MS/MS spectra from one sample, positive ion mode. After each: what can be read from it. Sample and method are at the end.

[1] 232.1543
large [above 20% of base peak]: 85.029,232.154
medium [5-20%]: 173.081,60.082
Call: CAR 4:0, C11H21NO4, [M+H]+; acylcarnitine by its class-specific fragments. Eluted at 0.6 min.
Peak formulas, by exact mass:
- m/z 232.154 C11H22NO4+ precursor
- m/z 173.081 C8H13O4+ (C3H9N lost)
- m/z 85.029 C4H5O2+
- m/z 60.082 C3H10N+

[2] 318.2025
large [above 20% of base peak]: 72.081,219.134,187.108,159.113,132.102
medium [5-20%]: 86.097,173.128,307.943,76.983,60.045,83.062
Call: Ion C14H28N3O5+, likely [M+H]+ of C14H27N3O5; structure open. Likely class: Polypeptides. Eluted at 1.3 min.
Chance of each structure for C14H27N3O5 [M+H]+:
- Val-Ser-Leu, CC(C)CC(NC(=O)C(CO)NC(=O)C(N)C(C)C)C(=O)O, p=0.30
- Val-Ser-Ile, CCC(C)C(NC(=O)C(CO)NC(=O)C(N)C(C)C)C(=O)O, p=0.09
- not listed, p=0.61
Peak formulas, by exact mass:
- m/z 219.134 C9H19N2O4+ (C5H9NO lost)
- m/z 187.108 C8H15N2O3+
- m/z 173.128 C8H17N2O2+
- m/z 159.113 C7H15N2O2+
- m/z 132.102 C6H14NO2+
- m/z 86.097 C5H12N+
- m/z 72.081 C4H10N+
- m/z 60.045 C2H6NO+

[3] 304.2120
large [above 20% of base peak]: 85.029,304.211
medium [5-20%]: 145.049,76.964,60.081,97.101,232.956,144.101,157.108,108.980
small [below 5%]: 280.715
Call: Level 3: CAR 8:0;O | C15H29NO5 | [M+H]+. Only the carbons, unsaturation and extra oxygens of the chain are known. Eluted at 2.7 min.
Peak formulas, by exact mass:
- m/z 304.211 C15H30NO5+ precursor
- m/z 145.049 C6H9O4+
- m/z 144.101 C7H14NO2+
- m/z 97.101 C7H13+
- m/z 85.029 C4H5O2+
- m/z 60.081 C3H10N+

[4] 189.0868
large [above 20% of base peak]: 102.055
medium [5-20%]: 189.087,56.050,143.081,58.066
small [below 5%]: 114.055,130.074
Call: The ion is C7H13N2O4+. Likely class: Carboxylic acids and derivatives. Eluted at 0.4 min.
Peak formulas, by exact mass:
- m/z 189.087 C7H13N2O4+ precursor
- m/z 143.081 C6H11N2O2+ (CH2O2 lost)
- m/z 114.055 C5H8NO2+ (C2H5NO2 lost)
- m/z 102.055 C4H8NO2+ (C3H5NO2 lost)
- m/z 58.066 C3H8N+
- m/z 56.050 C3H6N+

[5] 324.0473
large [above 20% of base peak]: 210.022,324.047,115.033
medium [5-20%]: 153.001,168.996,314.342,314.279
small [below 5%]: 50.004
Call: Ion C13H14N3O3S2+, likely [M+H]+ of C13H13N3O3S2; structure open. Eluted at 2.6 min.
Peak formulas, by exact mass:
- m/z 324.047 C13H14N3O3S2+ precursor
- m/z 210.022 C9H8NO3S+
- m/z 168.996 C7H5O3S+
- m/z 153.001 C7H5O2S+
- m/z 115.033 C4H7N2S+

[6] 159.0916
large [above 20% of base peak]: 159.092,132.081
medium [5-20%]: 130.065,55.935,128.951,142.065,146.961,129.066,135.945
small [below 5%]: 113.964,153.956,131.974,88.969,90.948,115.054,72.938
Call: The ion is C10H11N2+. Eluted at 0.8 min.
Peak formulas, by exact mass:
- m/z 159.092 C10H11N2+ precursor
- m/z 142.065 C10H8N+ (NH3 lost)
- m/z 132.081 C9H10N+ (HCN lost)
- m/z 130.065 C9H8N+ (CH3N lost)
- m/z 115.054 C9H7+ (CH4N2 lost)

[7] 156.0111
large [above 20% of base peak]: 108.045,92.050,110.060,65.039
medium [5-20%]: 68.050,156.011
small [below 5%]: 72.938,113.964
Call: The ion is C6H6NO2S+. Likely class: Benzene and substituted derivatives. Eluted at 2.3 min.
Peak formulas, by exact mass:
- m/z 156.011 C6H6NO2S+ precursor
- m/z 113.964 C3NO2S+ (C3H6 lost)
- m/z 108.045 C6H6NO+ (OS lost)
- m/z 92.050 C6H6N+ (O2S lost)
- m/z 68.050 C4H6N+ (C2O2S lost)
- m/z 65.039 C5H5+ (CHNO2S lost)

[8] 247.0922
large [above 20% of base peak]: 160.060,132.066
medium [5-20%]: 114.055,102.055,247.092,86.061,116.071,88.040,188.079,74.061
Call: The ion is C9H15N2O6+. Likely class: Carboxylic acids and derivatives. Eluted at 0.4 min.
Chance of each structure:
- O=C(O)CN(CO)CCN(CC(=O)O)CC(=O)O as [M+H-H2O]+, p=0.17
- C=[N+](CCN(CC(=O)O)CC(=O)O)CC(=O)O as [M]+, p=0.06
- not listed, p=0.77
Peak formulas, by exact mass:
- m/z 247.092 C9H15N2O6+ precursor
- m/z 160.060 C6H10NO4+ (C3H5NO2 lost)
- m/z 132.066 C5H10NO3+
- m/z 116.071 C5H10NO2+
- m/z 114.055 C5H8NO2+
- m/z 102.055 C4H8NO2+
- m/z 88.040 C3H6NO2+
- m/z 86.061 C4H8NO+
- m/z 74.061 C3H8NO+

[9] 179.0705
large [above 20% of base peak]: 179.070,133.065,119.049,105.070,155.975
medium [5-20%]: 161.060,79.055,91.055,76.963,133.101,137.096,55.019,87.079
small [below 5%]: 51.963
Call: The ion is C10H11O3+. May be an in-source fragment. Eluted at 2.8 min.
Peak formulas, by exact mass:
- m/z 179.070 C10H11O3+ precursor
- m/z 161.060 C10H9O2+ (H2O lost)
- m/z 133.065 C9H9O+ (CH2O2 lost)
- m/z 119.049 C8H7O+ (C2H4O2 lost)
- m/z 105.070 C8H9+ (C2H2O3 lost)
- m/z 91.055 C7H7+ (C3H4O3 lost)
- m/z 79.055 C6H7+
- m/z 55.019 C3H3O+

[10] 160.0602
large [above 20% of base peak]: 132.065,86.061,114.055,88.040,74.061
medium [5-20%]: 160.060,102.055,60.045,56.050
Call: The ion is C6H10NO4+. Likely class: Carboxylic acids and derivatives. May be an in-source fragment. Eluted at 0.4 min.
Peak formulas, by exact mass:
- m/z 160.060 C6H10NO4+ precursor
- m/z 132.065 C5H10NO3+ (CO lost)
- m/z 114.055 C5H8NO2+ (CH2O2 lost)
- m/z 102.055 C4H8NO2+ (C2H2O2 lost)
- m/z 88.040 C3H6NO2+ (C3H4O2 lost)
- m/z 86.061 C4H8NO+ (C2H2O3 lost)
- m/z 74.061 C3H8NO+ (C3H2O3 lost)
- m/z 60.045 C2H6NO+
- m/z 56.050 C3H6N+

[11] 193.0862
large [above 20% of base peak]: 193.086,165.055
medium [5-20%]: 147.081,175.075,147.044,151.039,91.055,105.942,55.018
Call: The ion is C11H13O3+. May be an in-source fragment. Eluted at 2.8 min.
Peak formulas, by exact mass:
- m/z 193.086 C11H13O3+ precursor
- m/z 175.075 C11H11O2+ (H2O lost)
- m/z 165.055 C9H9O3+ (C2H4 lost)
- m/z 151.039 C8H7O3+ (C3H6 lost)
- m/z 147.081 C10H11O+ (CH2O2 lost)
- m/z 147.044 C9H7O2+ (C2H6O lost)
- m/z 91.055 C7H7+
- m/z 55.018 C3H3O+

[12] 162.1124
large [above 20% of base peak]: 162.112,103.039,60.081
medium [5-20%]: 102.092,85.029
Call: The ion is C7H16NO3+. Eluted at 0.3 min.
Peak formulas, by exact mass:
- m/z 162.112 C7H16NO3+ precursor
- m/z 103.039 C4H7O3+ (C3H9N lost)
- m/z 102.092 C5H12NO+ (C2H4O2 lost)
- m/z 85.029 C4H5O2+ (C3H11NO lost)
- m/z 60.081 C3H10N+

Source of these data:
Organism: Homo sapiens
Acquired on: Q Exactive
Sample: time: visit T2; method: C18 reverse phase, ESI positive, Q Exactive; treatment: anti-inflammatory diet; extract: methanol-water (1:1); clinical group: rheumatoid arthritis; material: blood plasma
Study: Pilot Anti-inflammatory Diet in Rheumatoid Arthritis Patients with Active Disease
Keywords: rheumatoid arthritis, diet
